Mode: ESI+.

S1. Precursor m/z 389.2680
93.0699 9 C7H9+
95.0856 13 C7H11+
121.1012 11 C9H13+
133.1013 11 C10H13+
135.1164 8 C10H15+
145.1019 9 C11H13+
147.1172 10 C11H15+
157.1015 22 C12H13+
159.1171 12 C12H15+
161.1329 8 C12H17+
335.2372 30 C24H31O+ (loss of 3 H2O)
353.2479 100 C24H33O2+ (loss of 2 H2O)
371.2578 69 C24H35O3+ (loss of H2O)
389.2680 43 C24H37O4+ precursor
Result: Composition C24H37O4+; not identified further. Likely class: Steroids and steroid derivatives. Elutes at 4.3 min.

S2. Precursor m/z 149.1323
67.0545 5 C5H7+ (loss of C6H10)
69.0701 8 C5H9+ (loss of C6H8)
79.0541 14 C6H7+ (loss of C5H10)
81.0700 19 C6H9+ (loss of C5H8)
93.0698 66 C7H9+ (loss of C4H8)
95.0855 3 C7H11+ (loss of C4H6)
107.0854 52 C8H11+ (loss of C3H6)
121.0284 4
121.0647 17
121.1010 28 C9H13+ (loss of C2H4)
149.1324 100 C11H17+ precursor
Result: Composition C11H17+; not identified further. Elutes at 4.4 min.

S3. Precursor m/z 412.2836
76.0395 71 C2H6NO2+
81.0700 22 C6H9+
95.0854 21 C7H11+
145.1010 21 C11H13+
147.1168 22 C11H15+
158.0809 38 C7H12NO3+
199.1475 21 C15H19+
209.1322 55 C16H17+
213.1637 30 C16H21+
227.1429 38 C16H19O+
227.1787 24 C17H23+
319.2415 63 C24H31+ (loss of C2H7NO3)
337.2523 100 C24H33O+ (loss of C2H5NO2)
412.2844 80 C26H38NO3+ precursor
Result: Composition C26H38NO3+; not identified further. Likely class: Steroids and steroid derivatives. Elutes at 4.5 min.

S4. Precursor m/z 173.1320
67.0546 2 C5H7+
81.0699 2 C6H9+ (loss of C7H8)
91.0541 2 C7H7+ (loss of C6H10)
93.0698 2 C7H9+ (loss of C6H8)
105.0698 3 C8H9+ (loss of C5H8)
117.0697 9 C9H9+ (loss of C4H8)
119.0854 4 C9H11+ (loss of C4H6)
131.0854 30 C10H11+ (loss of C3H6)
132.0891 2
143.0856 3 C11H11+ (loss of C2H6)
144.0933 3 C11H12+•
145.1009 19 C11H13+ (loss of C2H4)
158.1089 12 C12H14+•
173.1323 100 C13H17+ precursor
Result: Composition C13H17+; not identified further. Elutes at 4.5 min.

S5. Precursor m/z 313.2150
81.0698 12 C6H9+
95.0854 14 C7H11+
109.1008 9 C8H13+
119.0854 71 C9H11+
133.1010 59 C10H13+
145.1009 33 C11H13+
157.1011 50 C12H13+
159.1167 35 C12H15+
171.1166 81 C13H15+
173.1323 21 C13H17+
185.1322 29 C14H17+
199.1476 28 C15H19+
213.1632 11 C16H21+
313.2152 100 C21H29O2+ precursor
Result: Best ion formula, uncertain: C21H29O2+. Elutes at 4.5 min.

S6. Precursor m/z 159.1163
67.0544 2 C5H7+ (loss of C7H8)
79.0543 1 C6H7+ (loss of C6H8)
81.0699 1 C6H9+ (loss of C6H6)
91.0540 2 C7H7+ (loss of C5H8)
105.0697 6 C8H9+ (loss of C4H6)
117.0697 11 C9H9+ (loss of C3H6)
119.0855 3 C9H11+ (loss of C3H4)
129.0697 3 C10H9+ (loss of C2H6)
130.0778 2 C10H10+•
131.0853 18 C10H11+ (loss of C2H4)
132.0888 1
144.0932 11 C11H12+•
157.1012 2
159.1167 100 C12H15+ precursor
Result: Composition C12H15+; not identified further. Elutes at 4.5 min.

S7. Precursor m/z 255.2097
81.0700 5 C6H9+
95.0853 5 C7H11+
105.0698 7 C8H9+
107.0855 5 C8H11+
119.0855 4 C9H11+
131.0850 4 C10H11+
145.1011 9 C11H13+
147.1166 6 C11H15+
157.1008 4 C12H13+ (loss of C7H14)
159.1168 16 C12H15+ (loss of C7H12)
173.1325 8 C13H17+ (loss of C6H10)
185.1316 4 C14H17+ (loss of C5H10)
199.1477 7 C15H19+ (loss of C4H8)
255.2101 100 C19H27+ precursor
Result: Composition C19H27+; not identified further. Elutes at 4.5 min.
Candidates, with the chance of each: Androsterone, CC12CCC3C(CCC4CC(O)CCC43C)C1CCC2=O as [M+H-2H2O]+: 17%; CC12CCCC1C1=CC=C3C=CCCC3(C)C1CC2 as [M+H]+: 16%; something else: 67%

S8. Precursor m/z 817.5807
121.1009 9 C9H13+
145.1014 7 C11H13+
147.1166 6 C11H15+
159.1168 23 C12H15+
161.1323 14 C12H17+
173.1324 7 C13H17+
213.1642 6 C16H21+
319.2418 7 C24H31+
337.2515 13 C24H33O+
355.2627 100 C24H35O2+
356.2655 13
373.2736 41 C24H37O3+
Result: Composition C48H81O10+; not identified further. Likely class: Steroids and steroid derivatives. Elutes at 4.5 min.
Candidates for C24H40O5 [2M+H]+, with the chance of each: Muricholic acid, CC(CCC(=O)O)C1CCC2C3C(O)C(O)C4CC(O)CCC4(C)C3CCC12C: 30%; something else: 70%

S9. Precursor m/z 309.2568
81.0701 7 C6H9+
95.0854 5 C7H11+
133.1010 5 C10H13+
145.1008 5 C11H13+
147.1165 7 C11H15+
149.1326 5 C11H17+
159.1164 13 C12H15+
161.1324 11 C12H17+
185.1323 5 C14H17+
199.1475 12 C15H19+
201.1635 5 C15H21+
213.1643 9 C16H21+ (loss of C7H12)
253.1947 7 C19H25+ (loss of C4H8)
309.2567 100 C23H33+ precursor
Result: Composition C23H33+; not identified further. This ion alone may not settle the call. Elutes at 4.5 min.

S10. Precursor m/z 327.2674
81.0699 12 C6H9+
95.0853 11 C7H11+
107.0854 11 C8H11+
109.1011 11 C8H13+
135.1165 15 C10H15+
147.1161 26 C11H15+
149.1325 11 C11H17+
159.1166 14 C12H15+
161.1326 18 C12H17+
199.1481 15 C15H19+
202.0838 11
213.1631 16 C16H21+
309.2568 69 C23H33+ (loss of H2O)
327.2673 100 C23H35O+ precursor
Result: Composition C23H35O+; not identified further. Likely class: Steroids and steroid derivatives. Elutes at 4.5 min.
Candidates for C23H34O [M+H]+, with the chance of each: C=C1C=CCC23CCC4C(CCC5CC(O)CCC54C)C2CCC13: 7%; C#CC(C)C1CCC2C3CC=C4CC(O)CCC4(C)C3CCC12C: 6%; CC1CC(O)CC2CCC3=C4CCC5CCCCC5C4=CCC3C12: 3%; something else: 84%

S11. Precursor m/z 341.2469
81.0700 9 C6H9+
95.0853 8 C7H11+
107.0853 12 C8H11+
119.0854 8 C9H11+
145.1010 7 C11H13+
147.1164 9 C11H15+
159.1167 11 C12H15+
171.1169 12 C13H15+
213.1268 8 C15H17O+
213.1639 13 C16H21+
231.1374 10 C15H19O2+
281.2256 16 C21H29+ (loss of C2H4O2)
323.2353 11 C23H31O+ (loss of H2O)
341.2472 100 C23H33O2+ precursor
Result: Ion C23H33O2+, likely [M+H-2H2O]+ of C23H36O4; structure open. Likely class: Steroids and steroid derivatives. Elutes at 4.6 min.
Candidates for C23H36O4 [M+H-2H2O]+, with the chance of each: CC(CC(=O)O)C1CCC2C3C=CC4CC(O)CCC4(C)C3CC(O)C12C: 8%; CC(CC(=O)O)C1C=CC2C3C(O)CC4CC(O)CCC4(C)C3CCC12C (in silico): 3%; something else: 89%

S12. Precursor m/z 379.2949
67.0545 15 C5H7+
72.0809 66 C4H10N+
81.0698 18 C6H9+
109.1009 6 C8H13+
147.0802 12 C10H11O+
163.0753 15 C10H11O2+
175.0747 12 C11H11O2+
245.1893 13 C17H25O+
255.1747 10
273.1845 10
344.2577 44 C22H34NO2+ (loss of H2O + NH3)
361.2851 100 C22H37N2O2+ (loss of H2O)
362.2891 12
379.2982 29 C22H39N2O3+ precursor
Result: Ion C22H39N2O3+, likely [M+H]+ of C22H38N2O3; structure open. Elutes at 4.6 min.

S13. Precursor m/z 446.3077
75.0264 100 C3H7S+
92.0528 23 C3H10NS+
121.1010 4 C9H13+
145.1010 5 C11H13+
147.1166 6 C11H15+
159.1170 5 C12H15+
161.1324 12 C12H17+
173.1325 4 C13H17+
174.0942 9 C8H16NOS+
199.1481 6 C15H19+
319.2413 8 C24H31+
337.2528 13 C24H33O+
428.2986 12 C27H42NOS+ (loss of H2O)
446.3089 22 C27H44NO2S+ precursor
Result: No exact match. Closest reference: Met-bMCA, CSCCC(NC(=O)CCC(C)C1CCC2C3C(O)C(O)C4CC(O)CCC4(C)C3CCC12C)C(=O)O ([M+H-2H2O]+ 504.3142), shifted by -58.0055 (-C2H2O2). That gives C27H44NO2S+. The link is tentative. Elutes at 4.7 min.

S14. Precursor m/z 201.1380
119.0859 3 C9H11+ (loss of C4H6N2)
133.1014 3 C10H13+ (loss of C3H4N2)
145.1013 10 C11H13+ (loss of C2H4N2)
159.1163 13 C12H15+ (loss of CH2N2)
201.1385 100 C13H17N2+ precursor
Result: Ion C13H17N2+, likely [M+H]+ of C13H16N2; structure open. Elutes at 4.8 min.

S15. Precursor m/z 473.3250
97.0647 100 C6H9O+
107.0854 20 C8H11+
119.0854 27 C9H11+
133.1011 31 C10H13+
145.1008 23 C11H13+
157.1013 22 C12H13+
159.1167 58 C12H15+
161.1323 52 C12H17+
173.1324 43 C13H17+
175.1481 22 C13H19+
187.1479 21 C14H19+
199.1476 29 C15H19+
397.2733 37
455.3153 31 C29H43O4+ (loss of H2O)
Result: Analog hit: Asiatic Acid | CC1CCC2(C(=O)O)CCC3(C)C(=CCC4C5(C)CC(O)C(O)C(C)(CO)C5CCC43C)C2C1C | [M+H-H2O]+ | delta +1.9793 | +O -CH2. That gives C29H45O5+. The formula is firmer than the structure. Elutes at 4.8 min.

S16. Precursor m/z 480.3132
75.0264 100 C3H7S+
81.0703 30 C6H9+
95.0854 68 C7H11+
147.1168 36 C11H15+
157.1012 51 C12H13+
159.1168 38 C12H15+
269.1895 38 C19H25O+
307.2407 84
325.2514 56 C23H33O+
335.2365 77 C24H31O+
353.2469 64 C24H33O2+
444.2942 43 C27H42NO2S+ (loss of 2 H2O)
462.3025 48 C27H44NO3S+ (loss of H2O)
480.3142 91 C27H46NO4S+ precursor
Result: Ion C27H46NO4S+, likely [M+H]+ of C27H45NO4S; structure open. Likely class: Steroids and steroid derivatives. Elutes at 4.9 min.
Candidates for C27H45NO4S [M+H]+, with the chance of each: CSCCNC(=O)C=CC(C)C1CCC2C3C(O)C(O)C4CC(O)CCC4(C)C3CCC12C (in silico): 11%; CSCCNC(=O)CC=C(C)C1CCC2C3C(O)CC4CC(O)CCC4(C)C3CC(O)C12C (in silico): 4%; something else: 85%

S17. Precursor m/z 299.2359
67.0545 7 C5H7+
95.0856 6 C7H11+
105.0698 9 C8H9+
107.0853 21 C8H11+
109.1010 18 C8H13+
119.0854 8 C9H11+
121.1008 17 C9H13+
135.1168 11 C10H15+
147.1163 7 C11H15+
159.1162 11 C12H15+
161.1327 6 C12H17+
171.1159 7 C13H15+
281.2256 36 C21H29+ (loss of H2O)
299.2363 100 C21H31O+ precursor
Result: Composition C21H31O+; not identified further. Likely class: Steroids and steroid derivatives. Elutes at 4.9 min.

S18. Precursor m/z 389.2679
95.0854 9 C7H11+
107.0855 9 C8H11+
109.1011 7 C8H13+
121.1010 11 C9H13+
133.1009 8 C10H13+
147.1169 8 C11H15+
159.1176 16 C12H15+
173.1318 10 C13H17+
175.1116 7 C12H15O+
193.1223 19 C12H17O2+
335.2356 10 C24H31O+ (loss of 3 H2O)
353.2467 33 C24H33O2+ (loss of 2 H2O)
371.2576 19 C24H35O3+ (loss of H2O)
389.2681 100 C24H37O4+ precursor
Result: Composition C24H37O4+; not identified further. Likely class: Steroids and steroid derivatives. Elutes at 4.9 min.

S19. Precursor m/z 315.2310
81.0692 3 C6H9+
85.0647 46 C5H9O+
90.9599 3
107.0374 3
135.1168 4 C10H15+
149.1319 5 C11H17+
215.1436 8 C15H19O+
223.1481 19
233.1541 4 C15H21O2+ (loss of C6H10)
279.2096 14 C21H27+ (loss of 2 H2O)
297.2198 16 C21H29O+ (loss of H2O)
315.2311 100 C21H31O2+ precursor
Result: Composition C21H31O2+; not identified further. Elutes at 5.0 min.

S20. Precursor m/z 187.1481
52.9180 6
83.0854 11 C6H11+
88.0215 41
145.1011 80 C11H13+ (loss of C3H6)
159.1164 13 C12H15+ (loss of C2H4)
163.9424 6
187.1473 100 C14H19+ precursor
Result: Composition C14H19+; not identified further. Elutes at 5.0 min.

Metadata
Organism: Rattus
MS platform: Q Exactive
Study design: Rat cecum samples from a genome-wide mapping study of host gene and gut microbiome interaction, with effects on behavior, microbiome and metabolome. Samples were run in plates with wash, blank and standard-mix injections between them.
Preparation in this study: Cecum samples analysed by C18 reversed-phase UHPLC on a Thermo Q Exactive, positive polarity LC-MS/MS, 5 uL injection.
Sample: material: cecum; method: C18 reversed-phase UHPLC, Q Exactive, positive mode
Project: SEED - Rat Cecum
